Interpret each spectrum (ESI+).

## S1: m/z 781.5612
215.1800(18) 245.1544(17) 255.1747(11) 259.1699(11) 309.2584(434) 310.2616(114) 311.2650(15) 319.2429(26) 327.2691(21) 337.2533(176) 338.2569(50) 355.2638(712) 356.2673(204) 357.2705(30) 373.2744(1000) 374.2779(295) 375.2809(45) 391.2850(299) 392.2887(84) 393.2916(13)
Composition C48H77O8+; not identified further. Likely class: Steroids and steroid derivatives. Confidence 1.00. tR 19.8 min.
Annotated peaks: 309.2584: C23H33+; 337.2533: C24H33O+; 355.2638: C24H35O2+; 373.2744: C24H37O3+; 391.2850: C24H39O4+

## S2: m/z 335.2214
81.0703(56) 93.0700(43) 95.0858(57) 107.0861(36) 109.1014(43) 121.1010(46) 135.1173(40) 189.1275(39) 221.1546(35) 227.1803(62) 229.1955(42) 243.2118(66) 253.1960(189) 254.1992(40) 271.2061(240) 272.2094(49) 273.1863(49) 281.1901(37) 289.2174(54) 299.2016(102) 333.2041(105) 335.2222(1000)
C20H31O4+; most likely C20H30O4 as [M+H]+. No structure assigned. Confidence 0.91. tR 20.1 min.
Chance of each structure for C20H30O4 [M+H]+: C=CC1(C)CC(O)C2(CCC3C(C)(C(=O)O)CCCC3(C)C2=O)C1 (0.40); Agathic acid, C=C1CCC2C(C)(C(=O)O)CCCC2(C)C1CCC(C)=CC(=O)O (0.15); CC1(C(=O)O)CCCC2(C)C3CCC4CC3(CCC12)CC4C(=O)O (0.13); CC1(C2CO2)CC2CCC3C(C)(C(=O)O)CCCC3(C)C23OC3C1 (0.03); something else (0.29)
Annotated peaks: 81.0703: C6H9+; 93.0700: C7H9+; 95.0858: C7H11+; 107.0861: C8H11+; 109.1014: C8H13+; 121.1010: C9H13+; 135.1173: C10H15+; 189.1275: C13H17O+; 221.1546: C14H21O2+; 227.1803: C17H23+; 229.1955: C17H25+; 243.2118: C18H27+ (loss of C2H4O4); 253.1960: C19H25+ (loss of CH6O4); 271.2061: C19H27O+ (loss of CH2O2 + H2O); 273.1863: C18H25O2+ (loss of C2H6O2); 281.1901: C20H25O+ (loss of 3 H2O); 289.2174: C19H29O2+ (loss of CH2O2); 299.2016: C20H27O2+ (loss of 2 H2O); 335.2222: precursor

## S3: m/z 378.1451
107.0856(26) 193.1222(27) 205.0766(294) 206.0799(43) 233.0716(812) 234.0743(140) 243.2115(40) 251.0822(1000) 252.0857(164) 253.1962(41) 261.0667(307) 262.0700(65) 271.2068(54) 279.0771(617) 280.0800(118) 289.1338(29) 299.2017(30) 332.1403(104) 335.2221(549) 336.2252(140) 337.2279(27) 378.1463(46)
C21H20N3O4+; most likely C21H19N3O4 as [M+H]+. No structure assigned. Confidence 0.97. tR 20.1 min.
Chance of each structure for C21H19N3O4 [M+H]+: CC(C)C(NC(=O)c1cc2c([nH]c3ccccc32)c(-c2ccoc2)n1)C(=O)O (in silico) (0.14); something else (0.86)
Annotated peaks: 205.0766: C14H9N2+; 233.0716: C15H9N2O+; 251.0822: C15H11N2O2+; 261.0667: C16H9N2O2+; 279.0771: C16H11N2O3+ (loss of C5H9NO); 332.1403: C20H18N3O2+ (loss of CH2O2); 378.1463: precursor

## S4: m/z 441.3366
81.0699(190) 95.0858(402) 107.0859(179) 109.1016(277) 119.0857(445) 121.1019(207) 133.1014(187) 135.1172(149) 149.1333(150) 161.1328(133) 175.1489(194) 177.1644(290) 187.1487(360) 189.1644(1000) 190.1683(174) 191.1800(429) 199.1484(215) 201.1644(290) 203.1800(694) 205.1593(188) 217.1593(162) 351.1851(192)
Composition C29H45O3+; not identified further. Confidence 1.00. tR 19.6 min.
Annotated peaks: 81.0699: C6H9+; 95.0858: C7H11+; 107.0859: C8H11+; 109.1016: C8H13+; 119.0857: C9H11+; 121.1019: C9H13+; 133.1014: C10H13+; 135.1172: C10H15+; 149.1333: C11H17+; 161.1328: C12H17+; 175.1489: C13H19+; 177.1644: C13H21+; 187.1487: C14H19+; 189.1644: C14H21+; 191.1800: C14H23+; 199.1484: C15H19+; 201.1644: C15H21+; 203.1800: C15H23+; 205.1593: C14H21O+; 217.1593: C15H21O+

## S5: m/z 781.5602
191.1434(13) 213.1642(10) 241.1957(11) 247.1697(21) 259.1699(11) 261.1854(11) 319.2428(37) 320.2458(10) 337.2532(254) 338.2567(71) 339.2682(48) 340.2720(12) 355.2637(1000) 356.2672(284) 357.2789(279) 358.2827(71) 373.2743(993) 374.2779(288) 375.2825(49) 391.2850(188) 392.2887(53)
Composition C48H77O8+; not identified further. Likely class: Steroids and steroid derivatives. Confidence 1.00. tR 19.5 min.
Annotated peaks: 337.2532: C24H33O+; 339.2682: C24H35O+; 355.2637: C24H35O2+; 357.2789: C24H37O2+; 373.2743: C24H37O3+; 391.2850: C24H39O4+

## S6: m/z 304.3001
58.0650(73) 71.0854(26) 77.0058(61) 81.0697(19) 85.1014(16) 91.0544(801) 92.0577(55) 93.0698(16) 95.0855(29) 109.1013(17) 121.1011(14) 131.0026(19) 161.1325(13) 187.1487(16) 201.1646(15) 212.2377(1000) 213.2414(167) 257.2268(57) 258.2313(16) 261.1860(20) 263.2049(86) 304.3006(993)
[M]+ of C21H38N: Benzododecinium, CCCCCCCCCCCC[N+](C)(C)Cc1ccccc1, or an isomer much like it. Likely class: Benzene and substituted derivatives. Confidence 0.91. tR 20.2 min.
Chance of each structure for C21H38N [M]+: Benzododecinium, CCCCCCCCCCCC[N+](C)(C)Cc1ccccc1 (0.91); something else (0.09)
Annotated peaks: 58.0650: C3H8N+; 91.0544: C7H7+; 212.2377: C14H30N+ (loss of C7H8); 304.3006: precursor

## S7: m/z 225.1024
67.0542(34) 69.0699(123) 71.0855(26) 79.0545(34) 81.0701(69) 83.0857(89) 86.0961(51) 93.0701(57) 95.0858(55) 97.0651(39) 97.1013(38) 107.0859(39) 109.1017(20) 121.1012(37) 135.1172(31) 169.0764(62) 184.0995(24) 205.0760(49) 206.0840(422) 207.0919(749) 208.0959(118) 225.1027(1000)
Composition C14H13N2O+; not identified further. Confidence 1.00. tR 19.9 min.
Annotated peaks: 67.0542: C5H7+; 79.0545: C6H7+; 81.0701: C6H9+; 93.0701: C7H9+; 97.0651: C6H9O+; 169.0764: C11H9N2+ (loss of C3H4O); 206.0840: C14H10N2+•; 207.0919: C14H11N2+ (loss of H2O); 225.1027: precursor

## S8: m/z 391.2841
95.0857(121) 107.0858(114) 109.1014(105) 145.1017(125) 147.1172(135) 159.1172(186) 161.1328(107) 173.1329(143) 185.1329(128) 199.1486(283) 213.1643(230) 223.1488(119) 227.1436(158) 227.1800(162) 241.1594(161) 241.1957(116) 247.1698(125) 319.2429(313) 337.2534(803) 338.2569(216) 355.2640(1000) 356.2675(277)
Composition C24H39O4+; not identified further. Likely class: Steroids and steroid derivatives. Confidence 1.00. tR 19.4 min.
Annotated peaks: 95.0857: C7H11+; 107.0858: C8H11+; 109.1014: C8H13+; 145.1017: C11H13+; 147.1172: C11H15+; 159.1172: C12H15+; 161.1328: C12H17+; 173.1329: C13H17+; 185.1329: C14H17+; 199.1486: C15H19+; 213.1643: C16H21+; 227.1800: C17H23+; 241.1957: C18H25+; 247.1698: C16H23O2+; 319.2429: C24H31+ (loss of H8O4); 337.2534: C24H33O+ (loss of 3 H2O); 355.2640: C24H35O2+ (loss of 2 H2O)

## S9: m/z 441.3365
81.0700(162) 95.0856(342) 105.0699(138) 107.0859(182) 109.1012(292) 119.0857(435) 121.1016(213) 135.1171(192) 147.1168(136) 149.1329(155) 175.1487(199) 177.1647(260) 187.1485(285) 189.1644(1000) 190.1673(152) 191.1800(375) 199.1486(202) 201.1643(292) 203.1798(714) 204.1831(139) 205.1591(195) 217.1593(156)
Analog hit: Oleanolic acid | CC1(C)CCC2(C(=O)O)CCC3(C)C(=CCC4C5(C)CCC(O)C(C)(C)C5CCC43C)C2C1 | [M+H-H2O]+ | delta +1.9793 | +O -CH2. (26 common, 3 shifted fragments) Ion formula C29H45O3+. The link is tentative. tR 19.7 min.
Annotated peaks: 81.0700: C6H9+; 95.0856: C7H11+; 107.0859: C8H11+; 109.1012: C8H13+; 119.0857: C9H11+; 121.1016: C9H13+; 135.1171: C10H15+; 147.1168: C11H15+; 149.1329: C11H17+; 175.1487: C13H19+; 177.1647: C13H21+; 187.1485: C14H19+; 189.1644: C14H21+; 191.1800: C14H23+; 201.1643: C15H21+; 203.1798: C15H23+; 205.1591: C14H21O+; 217.1593: C15H21O+

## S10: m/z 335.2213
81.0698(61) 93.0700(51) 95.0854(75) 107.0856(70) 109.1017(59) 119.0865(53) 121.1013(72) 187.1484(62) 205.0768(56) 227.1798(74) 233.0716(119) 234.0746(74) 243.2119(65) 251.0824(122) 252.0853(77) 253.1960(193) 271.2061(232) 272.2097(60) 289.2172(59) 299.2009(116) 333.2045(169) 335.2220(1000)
Composition C20H31O4+; not identified further. Confidence 1.00. tR 20.1 min.
Chance of each structure for C20H30O4 [M+H]+: C=CC1(C)CC(O)C2(CCC3C(C)(C(=O)O)CCCC3(C)C2=O)C1 (0.10); something else (0.90)
Annotated peaks: 81.0698: C6H9+; 93.0700: C7H9+; 95.0854: C7H11+; 107.0856: C8H11+; 109.1017: C8H13+; 119.0865: C9H11+; 121.1013: C9H13+; 187.1484: C14H19+; 227.1798: C17H23+; 243.2119: C18H27+ (loss of C2H4O4); 253.1960: C19H25+ (loss of CH6O4); 271.2061: C19H27O+ (loss of CH2O2 + H2O); 289.2172: C19H29O2+ (loss of CH2O2); 299.2009: C20H27O2+ (loss of 2 H2O); 335.2220: precursor

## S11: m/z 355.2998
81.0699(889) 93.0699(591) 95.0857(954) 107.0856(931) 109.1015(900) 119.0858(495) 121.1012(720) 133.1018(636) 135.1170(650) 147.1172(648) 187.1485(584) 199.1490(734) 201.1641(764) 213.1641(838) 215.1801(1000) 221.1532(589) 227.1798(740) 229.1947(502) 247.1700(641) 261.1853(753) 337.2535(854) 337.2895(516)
Ion formula probably C25H39O+. Confidence 0.76. tR 19.5 min.
Annotated peaks: 81.0699: C6H9+; 93.0699: C7H9+; 95.0857: C7H11+; 107.0856: C8H11+; 109.1015: C8H13+; 119.0858: C9H11+; 121.1012: C9H13+; 133.1018: C10H13+; 135.1170: C10H15+; 147.1172: C11H15+; 187.1485: C14H19+; 199.1490: C15H19+; 201.1641: C15H21+; 213.1641: C16H21+; 215.1801: C16H23+; 227.1798: C17H23+; 229.1947: C17H25+; 337.2895: C25H37+ (loss of H2O)

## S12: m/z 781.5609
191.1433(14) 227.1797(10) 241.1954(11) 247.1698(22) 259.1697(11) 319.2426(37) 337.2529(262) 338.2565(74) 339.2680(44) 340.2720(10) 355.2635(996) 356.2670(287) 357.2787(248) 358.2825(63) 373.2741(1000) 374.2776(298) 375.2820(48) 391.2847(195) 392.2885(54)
Composition C48H77O8+; not identified further. Likely class: Steroids and steroid derivatives. Confidence 1.00. tR 19.4 min.
Annotated peaks: 337.2529: C24H33O+; 339.2680: C24H35O+; 355.2635: C24H35O2+; 357.2787: C24H37O2+; 373.2741: C24H37O3+; 391.2847: C24H39O4+

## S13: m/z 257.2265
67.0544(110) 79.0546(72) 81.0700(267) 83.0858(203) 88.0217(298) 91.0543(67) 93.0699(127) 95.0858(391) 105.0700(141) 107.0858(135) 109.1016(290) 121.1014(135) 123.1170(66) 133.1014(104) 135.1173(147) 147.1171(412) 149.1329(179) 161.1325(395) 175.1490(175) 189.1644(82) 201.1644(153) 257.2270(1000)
Composition C19H29+; not identified further. Likely class: Steroids and steroid derivatives. Confidence 1.00. tR 20.0 min.
Chance of each structure: Androstane-3,17-diol, CC12CCC3C(CCC4CC(O)CCC43C)C1CCC2O as [M+H-2H2O]+ (0.08); CC12CCCC1C1CC=C3CC(O)CCC3(C)C1CC2 as [M+H-H2O]+ (0.08); CC12CCCC=C1CCC1C2CCC2(C)C(O)CCC12 as [M+H-H2O]+ (0.08); something else (0.76)
Annotated peaks: 67.0544: C5H7+; 79.0546: C6H7+; 81.0700: C6H9+; 83.0858: C6H11+; 91.0543: C7H7+; 93.0699: C7H9+; 95.0858: C7H11+; 105.0700: C8H9+; 107.0858: C8H11+; 109.1016: C8H13+; 121.1014: C9H13+; 123.1170: C9H15+; 133.1014: C10H13+; 135.1173: C10H15+; 147.1171: C11H15+; 149.1329: C11H17+; 161.1325: C12H17+ (loss of C7H12); 175.1490: C13H19+ (loss of C6H10); 189.1644: C14H21+ (loss of C5H8); 201.1644: C15H21+ (loss of C4H8); 257.2270: precursor

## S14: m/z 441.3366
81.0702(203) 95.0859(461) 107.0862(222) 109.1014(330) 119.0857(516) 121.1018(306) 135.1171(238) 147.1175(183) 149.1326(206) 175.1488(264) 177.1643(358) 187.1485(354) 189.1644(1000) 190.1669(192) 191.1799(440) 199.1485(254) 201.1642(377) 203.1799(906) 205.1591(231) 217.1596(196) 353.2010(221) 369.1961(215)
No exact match. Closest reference: Oleanolic acid, CC1(C)CCC2(C(=O)O)CCC3(C)C(=CCC4C5(C)CCC(O)C(C)(C)C5CCC43C)C2C1 ([M+H-H2O]+ 439.3571), shifted by +1.9793 (+O -CH2). (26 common, 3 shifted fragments) That gives C29H45O3+. The link is tentative. tR 19.7 min.
Annotated peaks: 81.0702: C6H9+; 95.0859: C7H11+; 107.0862: C8H11+; 109.1014: C8H13+; 119.0857: C9H11+; 121.1018: C9H13+; 135.1171: C10H15+; 147.1175: C11H15+; 149.1326: C11H17+; 175.1488: C13H19+; 177.1643: C13H21+; 187.1485: C14H19+; 189.1644: C14H21+; 191.1799: C14H23+; 201.1642: C15H21+; 203.1799: C15H23+; 205.1591: C14H21O+; 217.1596: C15H21O+

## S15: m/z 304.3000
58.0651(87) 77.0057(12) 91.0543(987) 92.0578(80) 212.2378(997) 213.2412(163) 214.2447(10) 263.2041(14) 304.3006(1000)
[M]+ of C21H38N: Benzododecinium, CCCCCCCCCCCC[N+](C)(C)Cc1ccccc1, or an isomer much like it. Likely class: Benzene and substituted derivatives. Confidence 0.94. tR 20.3 min.
Chance of each structure for C21H38N [M]+: Benzododecinium, CCCCCCCCCCCC[N+](C)(C)Cc1ccccc1 (0.94); something else (0.06)
Annotated peaks: 58.0651: C3H8N+; 91.0543: C7H7+; 212.2378: C14H30N+ (loss of C7H8); 304.3006: precursor

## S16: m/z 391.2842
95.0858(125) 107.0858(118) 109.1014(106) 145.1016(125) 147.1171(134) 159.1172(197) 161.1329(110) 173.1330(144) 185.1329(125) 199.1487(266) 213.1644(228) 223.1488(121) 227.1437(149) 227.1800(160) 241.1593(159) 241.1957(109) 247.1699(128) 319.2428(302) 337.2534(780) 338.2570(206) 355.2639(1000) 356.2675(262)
Composition C24H39O4+; not identified further. Likely class: Steroids and steroid derivatives. Confidence 1.00. tR 19.4 min.
Annotated peaks: 95.0858: C7H11+; 107.0858: C8H11+; 109.1014: C8H13+; 145.1016: C11H13+; 147.1171: C11H15+; 159.1172: C12H15+; 161.1329: C12H17+; 173.1330: C13H17+; 185.1329: C14H17+; 199.1487: C15H19+; 213.1644: C16H21+; 227.1800: C17H23+; 241.1957: C18H25+; 247.1699: C16H23O2+; 319.2428: C24H31+ (loss of H8O4); 337.2534: C24H33O+ (loss of 3 H2O); 355.2639: C24H35O2+ (loss of 2 H2O)

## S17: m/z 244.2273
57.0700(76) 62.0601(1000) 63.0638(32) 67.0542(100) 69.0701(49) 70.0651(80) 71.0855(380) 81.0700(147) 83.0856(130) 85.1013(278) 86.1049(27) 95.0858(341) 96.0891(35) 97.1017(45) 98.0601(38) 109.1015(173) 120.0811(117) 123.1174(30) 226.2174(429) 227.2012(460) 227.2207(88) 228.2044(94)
N-lauroylethanolamine, C14H29NO2, [M+H]+, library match (level 2). SMILES CCCCCCCCCCCC(=O)NCCO Lipid shorthand: NAE 12:0. Chain, branch and double-bond positions are not determined. (Organic nitrogen compounds / Organonitrogen compounds). tR 20.6 min.
Annotated peaks: 57.0700: C4H9+; 62.0601: C2H8NO+; 67.0542: C5H7+; 69.0701: C5H9+; 71.0855: C5H11+; 81.0700: C6H9+; 83.0856: C6H11+; 85.1013: C6H13+; 95.0858: C7H11+; 97.1017: C7H13+; 109.1015: C8H13+; 123.1174: C9H15+; 226.2174: C14H28NO+ (loss of H2O); 227.2012: C14H27O2+ (loss of NH3)

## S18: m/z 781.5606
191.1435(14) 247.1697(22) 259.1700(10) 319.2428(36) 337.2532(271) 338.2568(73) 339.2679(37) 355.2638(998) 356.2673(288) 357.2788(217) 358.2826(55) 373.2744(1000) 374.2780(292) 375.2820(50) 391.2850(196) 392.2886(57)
Composition C48H77O8+; not identified further. Likely class: Steroids and steroid derivatives. Confidence 1.00. tR 19.4 min.
Annotated peaks: 337.2532: C24H33O+; 355.2638: C24H35O2+; 357.2788: C24H37O2+; 373.2744: C24H37O3+; 391.2850: C24H39O4+

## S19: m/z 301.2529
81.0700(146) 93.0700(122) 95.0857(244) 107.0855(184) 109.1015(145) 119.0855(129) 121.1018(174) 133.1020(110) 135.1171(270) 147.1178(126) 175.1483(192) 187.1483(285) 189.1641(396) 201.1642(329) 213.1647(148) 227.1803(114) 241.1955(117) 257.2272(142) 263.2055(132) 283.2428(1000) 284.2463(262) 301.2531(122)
Composition C21H33O+; not identified further. Likely class: Steroids and steroid derivatives. Confidence 1.00. tR 19.9 min.
Annotated peaks: 81.0700: C6H9+; 93.0700: C7H9+; 95.0857: C7H11+; 107.0855: C8H11+; 109.1015: C8H13+; 119.0855: C9H11+; 121.1018: C9H13+; 133.1020: C10H13+; 135.1171: C10H15+; 147.1178: C11H15+; 175.1483: C13H19+; 187.1483: C14H19+; 189.1641: C14H21+; 201.1642: C15H21+; 213.1647: C16H21+ (loss of C5H12O); 227.1803: C17H23+ (loss of C4H10O); 241.1955: C18H25+ (loss of C3H8O); 257.2272: C19H29+ (loss of C2H4O); 283.2428: C21H31+ (loss of H2O); 301.2531: precursor

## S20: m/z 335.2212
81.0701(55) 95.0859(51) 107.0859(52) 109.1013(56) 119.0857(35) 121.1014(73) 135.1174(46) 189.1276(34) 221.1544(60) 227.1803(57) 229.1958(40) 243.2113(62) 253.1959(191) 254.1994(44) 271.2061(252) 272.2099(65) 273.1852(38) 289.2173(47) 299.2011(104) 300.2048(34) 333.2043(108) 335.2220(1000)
Composition C20H31O4+; not identified further. Confidence 0.99. tR 20.0 min.
Annotated peaks: 81.0701: C6H9+; 95.0859: C7H11+; 107.0859: C8H11+; 109.1013: C8H13+; 119.0857: C9H11+; 121.1014: C9H13+; 135.1174: C10H15+; 189.1276: C13H17O+; 221.1544: C14H21O2+; 227.1803: C17H23+; 229.1958: C17H25+; 243.2113: C18H27+ (loss of C2H4O4); 253.1959: C19H25+ (loss of CH6O4); 271.2061: C19H27O+ (loss of CH2O2 + H2O); 273.1852: C18H25O2+ (loss of C2H6O2); 289.2173: C19H29O2+ (loss of CH2O2); 299.2011: C20H27O2+ (loss of 2 H2O); 335.2220: precursor

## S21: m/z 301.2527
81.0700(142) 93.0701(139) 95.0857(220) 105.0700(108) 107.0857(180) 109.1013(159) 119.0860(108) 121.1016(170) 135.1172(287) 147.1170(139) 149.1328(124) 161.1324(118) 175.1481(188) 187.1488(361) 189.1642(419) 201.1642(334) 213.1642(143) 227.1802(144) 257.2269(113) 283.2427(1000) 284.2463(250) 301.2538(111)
Composition C21H33O+; not identified further. Likely class: Steroids and steroid derivatives. Confidence 1.00. tR 19.9 min.
Annotated peaks: 81.0700: C6H9+; 93.0701: C7H9+; 95.0857: C7H11+; 105.0700: C8H9+; 107.0857: C8H11+; 109.1013: C8H13+; 119.0860: C9H11+; 121.1016: C9H13+; 135.1172: C10H15+; 147.1170: C11H15+; 149.1328: C11H17+; 161.1324: C12H17+; 175.1481: C13H19+; 187.1488: C14H19+; 189.1642: C14H21+; 201.1642: C15H21+; 213.1642: C16H21+ (loss of C5H12O); 227.1802: C17H23+ (loss of C4H10O); 257.2269: C19H29+ (loss of C2H4O); 283.2427: C21H31+ (loss of H2O); 301.2538: precursor

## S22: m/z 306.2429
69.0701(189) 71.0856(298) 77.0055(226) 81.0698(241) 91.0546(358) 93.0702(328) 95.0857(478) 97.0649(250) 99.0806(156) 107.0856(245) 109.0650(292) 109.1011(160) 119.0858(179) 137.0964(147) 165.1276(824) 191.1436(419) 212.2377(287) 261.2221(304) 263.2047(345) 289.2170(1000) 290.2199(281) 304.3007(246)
Ion formula probably C19H32NO2+. Confidence 0.90. tR 20.6 min.
Annotated peaks: 69.0701: C5H9+; 71.0856: C5H11+; 81.0698: C6H9+; 91.0546: C7H7+; 93.0702: C7H9+; 95.0857: C7H11+; 97.0649: C6H9O+; 99.0806: C6H11O+; 107.0856: C8H11+; 109.0650: C7H9O+; 109.1011: C8H13+; 119.0858: C9H11+; 137.0964: C9H13O+; 165.1276: C11H17O+; 191.1436: C13H19O+; 261.2221: C18H29O+ (loss of CH3NO); 289.2170: C19H29O2+ (loss of NH3)

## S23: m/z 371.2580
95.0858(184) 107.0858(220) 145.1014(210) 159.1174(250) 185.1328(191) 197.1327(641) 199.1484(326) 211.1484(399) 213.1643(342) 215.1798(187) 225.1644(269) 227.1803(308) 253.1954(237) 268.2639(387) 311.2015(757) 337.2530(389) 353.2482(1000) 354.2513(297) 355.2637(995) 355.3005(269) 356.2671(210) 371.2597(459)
C24H35O3+; most likely C24H38O5 as [M+H-2H2O]+. No structure assigned. Likely class: Steroids and steroid derivatives. Confidence 0.82. tR 19.5 min.
Chance of each structure for C24H38O5 [M+H-2H2O]+: CC(CCC(=O)O)C1CCC2C3C(=CC(O)C12C)C1(C)CCC(O)CC1CC3O (0.18); something else (0.82)
Annotated peaks: 95.0858: C7H11+; 107.0858: C8H11+; 145.1014: C11H13+; 159.1174: C12H15+; 185.1328: C14H17+; 197.1327: C15H17+; 199.1484: C15H19+; 211.1484: C16H19+; 213.1643: C16H21+; 215.1798: C16H23+; 225.1644: C17H21+; 227.1803: C17H23+; 253.1954: C19H25+; 311.2015: C21H27O2+ (loss of C3H8O); 353.2482: C24H33O2+ (loss of H2O); 371.2597: precursor

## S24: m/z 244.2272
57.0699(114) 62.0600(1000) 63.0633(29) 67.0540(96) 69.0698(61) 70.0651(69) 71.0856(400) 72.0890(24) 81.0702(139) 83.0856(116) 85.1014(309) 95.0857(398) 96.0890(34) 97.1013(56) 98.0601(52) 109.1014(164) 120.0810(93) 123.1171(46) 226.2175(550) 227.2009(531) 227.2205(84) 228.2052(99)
[M+H]+ of N-lauroylethanolamine (C14H29NO2); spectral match. CCCCCCCCCCCC(=O)NCCO In shorthand, NAE 12:0. The spectrum does not place double bonds or branches. Compound class: Organic nitrogen compounds > Organonitrogen compounds. tR 20.6 min.
Annotated peaks: 57.0699: C4H9+; 62.0600: C2H8NO+; 67.0540: C5H7+; 69.0698: C5H9+; 71.0856: C5H11+; 81.0702: C6H9+; 83.0856: C6H11+; 85.1014: C6H13+; 95.0857: C7H11+; 97.1013: C7H13+; 109.1014: C8H13+; 123.1171: C9H15+; 226.2175: C14H28NO+ (loss of H2O); 227.2009: C14H27O2+ (loss of NH3)

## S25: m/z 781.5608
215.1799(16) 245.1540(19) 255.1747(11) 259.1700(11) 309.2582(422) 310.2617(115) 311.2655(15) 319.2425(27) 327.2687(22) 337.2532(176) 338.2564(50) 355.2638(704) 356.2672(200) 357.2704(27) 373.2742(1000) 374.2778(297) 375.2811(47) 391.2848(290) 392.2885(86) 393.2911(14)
Composition C48H77O8+; not identified further. Likely class: Steroids and steroid derivatives. Confidence 1.00. tR 19.8 min.
Annotated peaks: 309.2582: C23H33+; 337.2532: C24H33O+; 355.2638: C24H35O2+; 373.2742: C24H37O3+; 391.2848: C24H39O4+

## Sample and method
Acquired on: maXis
Preparation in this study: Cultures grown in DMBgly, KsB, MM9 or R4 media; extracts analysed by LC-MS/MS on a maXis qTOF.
Run type: medium control
Medium: KsB
Project: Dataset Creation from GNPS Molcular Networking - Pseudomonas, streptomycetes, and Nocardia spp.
